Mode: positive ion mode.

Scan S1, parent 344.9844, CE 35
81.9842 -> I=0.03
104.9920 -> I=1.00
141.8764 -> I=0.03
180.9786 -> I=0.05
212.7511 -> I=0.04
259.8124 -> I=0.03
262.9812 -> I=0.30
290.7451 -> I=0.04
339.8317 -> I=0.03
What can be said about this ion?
Unassigned. Eluted at 10.8 min.

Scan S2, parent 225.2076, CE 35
44.0493 -> I=0.12 C2H6N+ loss of C10H19N3
70.0649 -> I=0.32 C4H8N+ loss of C8H17N3
82.0649 -> I=0.03
96.0805 -> I=1.00 C6H10N+ loss of C6H15N3
98.0960 -> I=0.03
101.0079 -> I=0.03
113.1068 -> I=0.06 C6H13N2+ loss of C6H12N2
119.0188 -> I=0.02
132.1202 -> I=0.02
139.1227 -> I=0.06 C8H15N2+ loss of C4H10N2
142.9481 -> I=0.03
208.1806 -> I=0.10 C12H22N3+ loss of NH3
225.2066 -> I=0.03 C12H25N4+ precursor
Annotation?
Likely formula C12H24N4 ([M+H]+, ion C12H25N4+). Estimated probability 0.91. Eluted at 10.8 min.
Ranked candidates for C12H24N4 [M+H]+: CC1CC2NC(C)NC3NC(C)CC(N1)C23, p=19% | 5,12-dimethyl-1,4,8,11-tetrazacyclotetradeca-4,11-diene, CC1=NCCNCCC(C)=NCCNCC1, p=8% | CC1CC2NC(C)CC3NC(C)CC(N1)N32, p=7% | other, p=66%

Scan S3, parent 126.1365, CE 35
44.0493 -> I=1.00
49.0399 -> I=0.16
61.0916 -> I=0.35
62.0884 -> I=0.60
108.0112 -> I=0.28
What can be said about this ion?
Unknown. Eluted at 10.8 min.

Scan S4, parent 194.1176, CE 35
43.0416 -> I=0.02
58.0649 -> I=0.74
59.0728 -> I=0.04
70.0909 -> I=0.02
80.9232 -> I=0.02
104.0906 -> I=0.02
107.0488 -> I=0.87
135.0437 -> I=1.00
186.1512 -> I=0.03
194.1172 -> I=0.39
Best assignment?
Not annotated. Eluted at 10.8 min.

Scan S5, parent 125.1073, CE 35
41.0384 -> I=0.03 C3H5+ loss of C4H8N2
42.0337 -> I=0.10 C2H4N+ loss of C5H9N
48.9307 -> I=0.03
57.0697 -> I=0.12 C4H9+ loss of C3H4N2
59.9770 -> I=0.03
69.0444 -> I=0.37 C3H5N2+ loss of C4H8
95.0600 -> I=0.06 C5H7N2+ loss of C2H6
107.0601 -> I=0.04
109.0757 -> I=0.24 C6H9N2+ loss of CH4
110.0835 -> I=0.24
125.1070 -> I=1.00 C7H13N2+ precursor
Which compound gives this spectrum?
Composition C7H13N2+; not identified further. Class: Azoles. Estimated probability 1.00. Eluted at 10.8 min.

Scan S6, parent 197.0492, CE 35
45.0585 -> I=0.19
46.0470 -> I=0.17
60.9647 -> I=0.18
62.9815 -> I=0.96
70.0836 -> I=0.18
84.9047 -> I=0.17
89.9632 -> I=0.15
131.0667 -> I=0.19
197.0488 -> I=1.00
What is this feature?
No confident match or formula. Eluted at 10.8 min.

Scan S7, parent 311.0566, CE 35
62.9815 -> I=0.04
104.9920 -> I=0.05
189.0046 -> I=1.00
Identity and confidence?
Not annotated. Eluted at 10.8 min.

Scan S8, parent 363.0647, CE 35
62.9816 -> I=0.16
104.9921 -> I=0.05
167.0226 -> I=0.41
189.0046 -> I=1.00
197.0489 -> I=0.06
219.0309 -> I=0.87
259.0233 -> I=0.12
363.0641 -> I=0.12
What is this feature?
Unknown. Eluted at 10.8 min.

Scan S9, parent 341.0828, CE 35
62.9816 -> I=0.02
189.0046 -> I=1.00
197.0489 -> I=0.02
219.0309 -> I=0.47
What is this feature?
Unknown. Eluted at 10.8 min.

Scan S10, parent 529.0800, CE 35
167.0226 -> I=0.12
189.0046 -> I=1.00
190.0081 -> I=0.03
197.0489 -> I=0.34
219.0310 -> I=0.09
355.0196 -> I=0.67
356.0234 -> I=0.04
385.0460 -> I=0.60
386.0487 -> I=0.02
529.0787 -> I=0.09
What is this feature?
Not annotated. Eluted at 10.9 min.

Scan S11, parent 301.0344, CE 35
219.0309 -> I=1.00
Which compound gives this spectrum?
Unassigned. Eluted at 10.9 min.

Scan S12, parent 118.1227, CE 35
58.0649 -> I=0.11 C3H8N+ loss of C3H8O
59.0728 -> I=0.04
74.0598 -> I=0.03
86.0962 -> I=1.00 C5H12N+ loss of CH4O
100.1118 -> I=0.03
101.1196 -> I=0.03
118.1224 -> I=0.16 C6H16NO+ precursor
What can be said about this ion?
Composition C6H16NO+; not identified further. Estimated probability 1.00. Eluted at 10.9 min.

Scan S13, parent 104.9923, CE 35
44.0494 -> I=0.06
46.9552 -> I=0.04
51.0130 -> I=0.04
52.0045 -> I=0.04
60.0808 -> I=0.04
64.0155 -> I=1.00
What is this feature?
Not annotated. Eluted at 10.9 min.

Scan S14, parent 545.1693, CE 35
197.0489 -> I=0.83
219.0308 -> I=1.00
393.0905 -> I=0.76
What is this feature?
Unassigned. Eluted at 10.9 min.

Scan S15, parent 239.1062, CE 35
44.0494 -> I=0.10 C2H6N+ loss of C6H13NO4S
45.0335 -> I=0.06 C2H5O+ loss of C6H14N2O3S
56.0494 -> I=0.07
58.0651 -> I=0.04 C3H8N+ loss of C5H11NO4S
70.0650 -> I=0.62 C4H8N+ loss of C4H11NO4S
84.0807 -> I=0.27 C5H10N+ loss of C3H9NO4S
87.0916 -> I=0.02
88.0756 -> I=0.78 C4H10NO+ loss of C4H9NO3S
97.0759 -> I=0.16 C5H9N2+ loss of C3H10O4S
98.0838 -> I=0.03
99.0916 -> I=0.24 C5H11N2+ loss of C3H8O4S
100.0756 -> I=0.11 C5H10NO+ loss of C3H9NO3S
102.0912 -> I=0.02
108.0112 -> I=0.02
108.9952 -> I=0.03
112.0993 -> I=0.31
113.1071 -> I=0.05
120.0112 -> I=0.04
128.0943 -> I=0.18
131.1178 -> I=1.00 C6H15N2O+ (*N1CCN(CCO)CC1)
143.1177 -> I=0.08 C7H15N2O+ (*CN1CCN(CCO)CC1)
152.0374 -> I=0.24 C4H10NO3S+ loss of C4H9NO
164.0373 -> I=0.03 C5H10NO3S+ loss of C3H9NO
192.0561 -> I=0.03
197.0489 -> I=0.02
239.1057 -> I=0.88 C8H19N2O4S+ precursor
Identity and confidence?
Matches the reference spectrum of 4-(2-Hydroxyethyl)-1-piperazineethanesulfonic acid. Formula C8H18N2O4S, ion [M+H]+, structure O=S(=O)(O)CCN1CCN(CCO)CC1. Belongs to Diazinanes. Eluted at 10.9 min.

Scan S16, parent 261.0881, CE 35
56.0492 -> I=0.03 C3H6N+
71.0782 -> I=0.01
84.0805 -> I=0.13 C5H10N+ loss of C3H8NNaO4S
84.9431 -> I=0.02
86.9961 -> I=0.02
100.0754 -> I=0.16 C5H10NO+ loss of C3H8NNaO3S
112.0992 -> I=0.04
128.0941 -> I=0.05
131.1178 -> I=0.04 C6H15N2O+ (*N1CCN(CCO)CC1)
136.1502 -> I=0.01
143.1179 -> I=0.04 C7H15N2O+ (*CN1CCN(CCO)CC1)
153.0997 -> I=0.02 C6H14N2NaO+ loss of C2H4O3S
154.2026 -> I=0.02
157.1332 -> I=0.31 C8H17N2O+ (*CCN1CCN(CCO)CC1)
174.0192 -> I=0.03 C4H9NNaO3S+ loss of C4H9NO
219.0305 -> I=0.02
261.0876 -> I=1.00 C8H18N2NaO4S+ precursor
What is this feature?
[M+Na]+ of C8H18N2O4S: 4-(2-Hydroxyethyl)-1-piperazineethanesulfonic acid, O=S(=O)(O)CCN1CCN(CCO)CC1. Class: Diazinanes. Estimated probability 0.97. Eluted at 10.9 min.
Ranked candidates for C8H18N2O4S [M+Na]+: 4-(2-Hydroxyethyl)-1-piperazineethanesulfonic acid, O=S(=O)(O)CCN1CCN(CCO)CC1, p=97% | other, p=3%

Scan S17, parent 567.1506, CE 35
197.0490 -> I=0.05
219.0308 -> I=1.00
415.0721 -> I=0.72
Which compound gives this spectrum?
Unknown. Eluted at 10.9 min.

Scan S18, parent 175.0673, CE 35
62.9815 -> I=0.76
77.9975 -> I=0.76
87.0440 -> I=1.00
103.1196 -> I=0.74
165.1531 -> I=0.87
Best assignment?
Unknown. Eluted at 10.9 min.

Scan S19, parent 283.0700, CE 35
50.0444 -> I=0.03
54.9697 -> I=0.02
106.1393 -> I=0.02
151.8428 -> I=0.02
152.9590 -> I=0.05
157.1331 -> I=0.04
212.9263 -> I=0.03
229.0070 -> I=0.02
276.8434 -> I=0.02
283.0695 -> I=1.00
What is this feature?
Not annotated. Eluted at 10.9 min.

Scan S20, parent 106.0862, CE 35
41.0385 -> I=0.05 C3H5+ loss of CH7NO2
41.9023 -> I=0.06
42.0337 -> I=0.41 C2H4N+ loss of C2H8O2
44.0493 -> I=0.43 C2H6N+ loss of C2H6O2
45.0333 -> I=0.59 C2H5O+ loss of C2H7NO
59.0675 -> I=0.15
70.0649 -> I=1.00 C4H8N+ loss of 2 H2O
88.0754 -> I=0.89 C4H10NO+ loss of H2O
91.8600 -> I=0.05
106.0859 -> I=0.62 C4H12NO2+ precursor
What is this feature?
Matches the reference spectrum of Diethanolamine. Formula C4H11NO2, ion [M+H]+, structure OCCNCCO. Belongs to Organonitrogen compounds. Eluted at 10.9 min.

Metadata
Species: Homo sapiens
Instrument: Thermo Orbitrap Fusion Lumos Tribrid
Sample metadata: treatment: untreated control; method: HILIC positive mode; health: leukemia, short-term responder to CD19 CAR T therapy; material: CAR-T cells; outcome: Short term responders
Dataset: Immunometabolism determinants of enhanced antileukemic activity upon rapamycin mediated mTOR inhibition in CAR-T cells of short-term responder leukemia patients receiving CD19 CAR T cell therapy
